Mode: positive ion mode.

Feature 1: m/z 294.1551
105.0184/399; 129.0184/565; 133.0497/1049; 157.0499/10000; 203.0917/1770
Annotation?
[M+NH4]+ of Triethyl citrate (C12H20O7); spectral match. CCOC(=O)CC(O)(CC(=O)OCC)C(=O)OCC. RT 6.9 min.
Assigned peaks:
  203.0917 C9H15O5+
  157.0499 C7H9O4+
  133.0497 C5H9O4+
  129.0184 C5H5O4+
  105.0184 C3H5O4+

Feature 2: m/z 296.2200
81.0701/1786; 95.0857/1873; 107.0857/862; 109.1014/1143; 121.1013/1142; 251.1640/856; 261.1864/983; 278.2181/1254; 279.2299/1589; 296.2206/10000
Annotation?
The ion is C15H31NNaO3+. This ion alone may not settle the call. Estimated probability 0.95. RT 9.5 min.
Assigned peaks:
  296.2206 precursor
  121.1013 C9H13+
  109.1014 C8H13+
  107.0857 C8H11+
  95.0857 C7H11+
  81.0701 C6H9+

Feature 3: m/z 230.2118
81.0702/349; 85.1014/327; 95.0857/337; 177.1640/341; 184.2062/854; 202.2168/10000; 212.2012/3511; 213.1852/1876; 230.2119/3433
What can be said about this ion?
Likely formula C13H27NO2 ([M+H]+, ion C13H28NO2+). Estimated probability 0.95. RT 9.7 min.
Assigned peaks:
  230.2119 precursor
  213.1852 C13H25O2+
  212.2012 C13H26NO+
  202.2168 C12H28NO+
  184.2062 C12H26N+

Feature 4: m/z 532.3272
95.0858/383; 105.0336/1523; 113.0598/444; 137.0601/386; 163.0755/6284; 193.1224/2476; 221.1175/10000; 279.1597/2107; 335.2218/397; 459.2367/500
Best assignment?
Likely formula C30H42O7 ([M+NH4]+, ion C30H46NO7+). Estimated probability 0.98. RT 11.1 min.
Assigned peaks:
  279.1597 C16H23O4+
  221.1175 C13H17O3+
  193.1224 C12H17O2+
  163.0755 C10H11O2+
  113.0598 C6H9O2+
  105.0336 C7H5O+

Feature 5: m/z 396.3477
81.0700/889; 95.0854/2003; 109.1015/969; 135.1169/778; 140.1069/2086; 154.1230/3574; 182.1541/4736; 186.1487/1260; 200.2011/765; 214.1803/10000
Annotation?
Likely formula C24H45NO3 ([M+H]+, ion C24H46NO3+). Estimated probability 0.81. RT 11.4 min.
Assigned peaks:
  214.1803 C12H24NO2+
  200.2011 C12H26NO+
  186.1487 C10H20NO2+
  182.1541 C11H20NO+
  154.1230 C9H16NO+
  140.1069 C8H14NO+
  135.1169 C10H15+
  109.1015 C8H13+
  95.0854 C7H11+
  81.0700 C6H9+

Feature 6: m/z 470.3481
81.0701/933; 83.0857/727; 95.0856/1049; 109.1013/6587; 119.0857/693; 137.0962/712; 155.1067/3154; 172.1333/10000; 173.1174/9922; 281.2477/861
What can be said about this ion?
Best ion formula, uncertain: C26H48NO6+. Estimated probability 0.83. RT 11.0 min.
Assigned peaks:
  281.2477 C18H33O2+
  173.1174 C9H17O3+
  172.1333 C9H18NO2+
  155.1067 C9H15O2+
  137.0962 C9H13O+
  119.0857 C9H11+
  109.1013 C8H13+
  95.0856 C7H11+
  83.0857 C6H11+
  81.0701 C6H9+

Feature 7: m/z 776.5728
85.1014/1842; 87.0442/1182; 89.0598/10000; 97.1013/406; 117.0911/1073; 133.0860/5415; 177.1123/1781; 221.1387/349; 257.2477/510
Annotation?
Likely formula C38H78O14 ([M+NH4]+, ion C38H82NO14+). Estimated probability 0.91. RT 10.8 min.
Assigned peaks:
  257.2477 C16H33O2+
  177.1123 C8H17O4+
  133.0860 C6H13O3+
  117.0911 C6H13O2+
  97.1013 C7H13+
  89.0598 C4H9O2+
  87.0442 C4H7O2+
  85.1014 C6H13+
Candidates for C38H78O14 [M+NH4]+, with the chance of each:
  CCCCCCCCCCCCOCCOCCOCCOCCOCCOCCOCCOCCOCCOCCOCCOCCOCCO, p=0.30
  other, p=0.70

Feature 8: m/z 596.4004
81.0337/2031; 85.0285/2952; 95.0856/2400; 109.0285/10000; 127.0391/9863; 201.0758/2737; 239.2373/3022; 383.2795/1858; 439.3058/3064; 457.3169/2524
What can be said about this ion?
Likely formula C29H54O11 ([M+NH4]+, ion C29H58NO11+). Estimated probability 0.94. RT 10.8 min.
Assigned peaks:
  239.2373 C16H31O+
  201.0758 C9H13O5+
  127.0391 C6H7O3+
  109.0285 C6H5O2+
  95.0856 C7H11+
  85.0285 C4H5O2+
  81.0337 C5H5O+

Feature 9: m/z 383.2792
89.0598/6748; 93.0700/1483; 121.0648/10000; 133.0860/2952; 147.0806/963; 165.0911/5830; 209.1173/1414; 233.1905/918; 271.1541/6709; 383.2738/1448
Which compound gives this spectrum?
The ion is C22H39O5+. Estimated probability 1.00. RT 10.5 min.
Assigned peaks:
  271.1541 C14H23O5+
  233.1905 C16H25O+
  209.1173 C12H17O3+
  165.0911 C10H13O2+
  147.0806 C10H11O+
  121.0648 C8H9O+
  93.0700 C7H9+

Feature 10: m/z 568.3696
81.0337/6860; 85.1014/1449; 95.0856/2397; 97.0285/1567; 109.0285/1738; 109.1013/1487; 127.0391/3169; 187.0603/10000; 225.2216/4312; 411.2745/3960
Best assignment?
Likely formula C27H50O11 ([M+NH4]+, ion C27H54NO11+). Estimated probability 0.99. RT 10.6 min.
Assigned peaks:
  225.2216 C15H29O+
  187.0603 C8H11O5+
  127.0391 C6H7O3+
  109.1013 C8H13+
  109.0285 C6H5O2+
  97.0285 C5H5O2+
  95.0856 C7H11+
  85.1014 C6H13+
  81.0337 C5H5O+

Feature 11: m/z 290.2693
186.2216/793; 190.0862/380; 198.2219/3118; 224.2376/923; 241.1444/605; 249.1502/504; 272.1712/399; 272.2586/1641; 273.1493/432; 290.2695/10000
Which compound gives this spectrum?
Likely formula C16H35NO3 ([M+H]+, ion C16H36NO3+). Estimated probability 0.95. RT 8.4 min.
Assigned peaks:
  290.2695 precursor
  272.2586 C16H34NO2+
  224.2376 C15H30N+
  198.2219 C13H28N+
  186.2216 C12H28N+
Candidates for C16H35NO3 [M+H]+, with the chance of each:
  2-(dodecylamino)-2-(hydroxymethyl)propane-1,3-diol, CCCCCCCCCCCCNC(CO)(CO)CO, p=0.36
  other, p=0.64

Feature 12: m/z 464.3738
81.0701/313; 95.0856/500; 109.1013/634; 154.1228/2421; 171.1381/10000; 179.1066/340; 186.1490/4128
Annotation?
Best ion formula, uncertain: C28H50NO4+. Estimated probability 0.89. RT 11.1 min.
Assigned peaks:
  186.1490 C10H20NO2+
  171.1381 C10H19O2+
  154.1228 C9H16NO+
  109.1013 C8H13+
  95.0856 C7H11+

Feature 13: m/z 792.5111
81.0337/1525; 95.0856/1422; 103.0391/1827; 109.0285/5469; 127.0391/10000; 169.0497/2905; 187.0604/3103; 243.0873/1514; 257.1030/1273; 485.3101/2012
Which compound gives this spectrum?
Likely formula C40H70O14 ([M+NH4]+, ion C40H74NO14+). Estimated probability 0.93. RT 11.5 min.
Assigned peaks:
  485.3101 C26H45O8+
  257.1030 C12H17O6+
  243.0873 C11H15O6+
  187.0604 C8H11O5+
  169.0497 C8H9O4+
  127.0391 C6H7O3+
  109.0285 C6H5O2+
  103.0391 C4H7O3+
  95.0856 C7H11+
  81.0337 C5H5O+

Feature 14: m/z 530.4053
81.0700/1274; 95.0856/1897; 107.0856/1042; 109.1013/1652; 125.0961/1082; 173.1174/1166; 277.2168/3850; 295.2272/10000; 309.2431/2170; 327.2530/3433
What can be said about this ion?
Likely formula C29H52O7 ([M+NH4]+, ion C29H56NO7+). Estimated probability 0.95. RT 11.3 min.
Assigned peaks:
  327.2530 C19H35O4+
  309.2431 C19H33O3+
  295.2272 C18H31O3+
  277.2168 C18H29O2+
  173.1174 C9H17O3+
  125.0961 C8H13O+
  109.1013 C8H13+
  107.0856 C8H11+
  95.0856 C7H11+
  81.0700 C6H9+

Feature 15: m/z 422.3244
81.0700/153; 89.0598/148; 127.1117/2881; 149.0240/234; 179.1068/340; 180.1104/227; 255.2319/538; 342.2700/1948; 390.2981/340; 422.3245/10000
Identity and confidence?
The ion is C23H45NNaO4+. This ion alone may not settle the call. Estimated probability 0.92. RT 11.1 min.
Assigned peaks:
  422.3245 precursor
  390.2981 C22H41NNaO3+
  255.2319 C16H31O2+
  179.1068 C11H15O2+
  127.1117 C8H15O+
  81.0700 C6H9+

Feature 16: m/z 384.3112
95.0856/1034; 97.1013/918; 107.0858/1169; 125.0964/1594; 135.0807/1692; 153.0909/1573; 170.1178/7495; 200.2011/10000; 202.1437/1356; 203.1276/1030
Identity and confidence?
The ion is C22H42NO4+. Estimated probability 0.99. RT 11.2 min.
Assigned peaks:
  203.1276 C10H19O4+
  202.1437 C10H20NO3+
  200.2011 C12H26NO+
  170.1178 C9H16NO2+
  153.0909 C9H13O2+
  135.0807 C9H11O+
  125.0964 C8H13O+
  107.0858 C8H11+
  97.1013 C7H13+
  95.0856 C7H11+

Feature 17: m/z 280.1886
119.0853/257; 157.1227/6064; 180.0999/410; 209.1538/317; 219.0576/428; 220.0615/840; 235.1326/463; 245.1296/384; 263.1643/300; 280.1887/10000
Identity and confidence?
Likely formula C14H27NO3 ([M+Na]+, ion C14H27NNaO3+). This ion alone may not settle the call. Estimated probability 0.93. RT 8.1 min.
Assigned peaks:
  280.1887 precursor
  209.1538 C13H21O2+
  180.0999 C8H15NNaO2+
  157.1227 C9H17O2+
  119.0853 C9H11+

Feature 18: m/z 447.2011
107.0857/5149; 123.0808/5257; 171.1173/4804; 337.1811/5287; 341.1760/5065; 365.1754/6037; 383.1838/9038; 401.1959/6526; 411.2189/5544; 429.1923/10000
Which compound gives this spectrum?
The ion is C24H31O8+. Estimated probability 0.93. RT 6.7 min.
Assigned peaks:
  429.1923 C24H29O7+
  401.1959 C23H29O6+
  365.1754 C23H25O4+
  341.1760 C21H25O4+
  337.1811 C22H25O3+
  171.1173 C13H15+
  123.0808 C8H11O+
  107.0857 C8H11+

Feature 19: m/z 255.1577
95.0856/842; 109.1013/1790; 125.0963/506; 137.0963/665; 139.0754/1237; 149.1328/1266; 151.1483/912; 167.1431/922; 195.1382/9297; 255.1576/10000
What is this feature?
Best ion formula, uncertain: C12H24NaO4+. Estimated probability 0.80. RT 8.5 min.
Assigned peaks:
  255.1576 precursor
  195.1382 C12H19O2+
  167.1431 C11H19O+
  151.1483 C11H19+
  149.1328 C11H17+
  139.0754 C8H11O2+
  137.0963 C9H13O+
  125.0963 C8H13O+
  109.1013 C8H13+
  95.0856 C7H11+

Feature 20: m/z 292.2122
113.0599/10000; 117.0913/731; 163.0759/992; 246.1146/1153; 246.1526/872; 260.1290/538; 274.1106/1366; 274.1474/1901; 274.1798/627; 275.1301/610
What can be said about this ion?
Likely formula C14H26O5 ([M+NH4]+, ion C14H30NO5+). Estimated probability 0.92. RT 6.2 min.
Assigned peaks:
  117.0913 C6H13O2+
  113.0599 C6H9O2+

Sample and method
Source given for the study: environmental samples
MS platform: Q Exactive
Method: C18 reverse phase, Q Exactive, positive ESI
Extract: solid phase extraction (PPL), methanol
Material: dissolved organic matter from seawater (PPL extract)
Title: Lab ETNP 2017 and 2018
Accession: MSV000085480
